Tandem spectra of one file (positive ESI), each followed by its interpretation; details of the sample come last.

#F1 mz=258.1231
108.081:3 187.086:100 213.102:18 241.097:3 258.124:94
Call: Ion C14H16N3O2+, likely [M+H]+ of C14H15N3O2; structure open. Retention time: 171 s.
Annotated peaks: 187.086 C11H11N2O+ | 213.102 C13H13N2O+ | 258.124 C14H16N3O2+ (precursor)

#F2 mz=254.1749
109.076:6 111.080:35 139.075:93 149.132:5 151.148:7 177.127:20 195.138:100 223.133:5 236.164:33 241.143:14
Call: Not annotated. Retention time: 176 s.

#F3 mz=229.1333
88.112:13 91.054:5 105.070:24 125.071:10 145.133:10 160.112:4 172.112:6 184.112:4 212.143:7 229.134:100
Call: The ion is C14H17N2O+. Retention time: 180 s.
Annotated peaks: 91.054 C7H7+ | 105.070 C8H9+ | 125.071 C6H9N2O+ | 160.112 C11H14N+ | 172.112 C12H14N+ | 184.112 C13H14N+ | 229.134 C14H17N2O+ (precursor)

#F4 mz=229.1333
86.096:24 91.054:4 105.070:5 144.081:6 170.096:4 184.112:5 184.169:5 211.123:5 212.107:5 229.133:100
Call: The ion is C14H17N2O+. Retention time: 186 s.
Annotated peaks: 86.096 C5H12N+ | 91.054 C7H7+ | 105.070 C8H9+ | 144.081 C10H10N+ | 170.096 C12H12N+ | 184.112 C13H14N+ | 211.123 C14H15N2+ | 212.107 C14H14NO+ | 229.133 C14H17N2O+ (precursor)

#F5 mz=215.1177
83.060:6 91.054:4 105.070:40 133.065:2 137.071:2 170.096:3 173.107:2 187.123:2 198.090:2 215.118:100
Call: Ion C13H15N2O+, likely [M+H]+ of C13H14N2O; structure open. Retention time: 189 s.
Annotated peaks: 83.060 C4H7N2+ | 91.054 C7H7+ | 105.070 C8H9+ | 133.065 C9H9O+ | 137.071 C7H9N2O+ | 170.096 C12H12N+ | 173.107 C11H13N2+ | 187.123 C12H15N2+ | 198.090 C13H12NO+ | 215.118 C13H15N2O+ (precursor)

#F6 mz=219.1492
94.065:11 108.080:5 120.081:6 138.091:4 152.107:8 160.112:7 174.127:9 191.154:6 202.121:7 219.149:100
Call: Ion C13H19N2O+, likely [M+H]+ of C13H18N2O; structure open. Retention time: 195 s.
Annotated peaks: 94.065 C6H8N+ | 108.080 C7H10N+ | 120.081 C8H10N+ | 138.091 C8H12NO+ | 152.107 C9H14NO+ | 160.112 C11H14N+ | 174.127 C12H16N+ | 191.154 C12H19N2+ | 219.149 C13H19N2O+ (precursor)

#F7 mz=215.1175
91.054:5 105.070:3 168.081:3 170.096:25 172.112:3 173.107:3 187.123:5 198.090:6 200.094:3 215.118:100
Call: Ion C13H15N2O+, likely [M+H]+ of C13H14N2O; structure open. Retention time: 195 s.
Annotated peaks: 91.054 C7H7+ | 105.070 C8H9+ | 168.081 C12H10N+ | 170.096 C12H12N+ | 172.112 C12H14N+ | 173.107 C11H13N2+ | 187.123 C12H15N2+ | 198.090 C13H12NO+ | 200.094 C12H12N2O+• | 215.118 C13H15N2O+ (precursor)

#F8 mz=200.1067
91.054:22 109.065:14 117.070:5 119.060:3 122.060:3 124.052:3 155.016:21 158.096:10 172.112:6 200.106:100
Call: The ion is C13H14NO+. Retention time: 199 s.
Annotated peaks: 91.054 C7H7+ | 109.065 C7H9O+ | 117.070 C9H9+ | 122.060 C7H8NO+ | 158.096 C11H12N+ | 172.112 C12H14N+ | 200.106 C13H14NO+ (precursor)

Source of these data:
Species: Homo sapiens
MS platform: Q Exactive
Study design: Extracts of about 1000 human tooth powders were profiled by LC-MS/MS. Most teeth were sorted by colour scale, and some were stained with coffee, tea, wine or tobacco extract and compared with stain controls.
Material: tooth powder
Clinical group: no disease reported
Method: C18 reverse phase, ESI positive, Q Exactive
Extract: methanol-water (1:1)
Project: phase2 1000 teeth
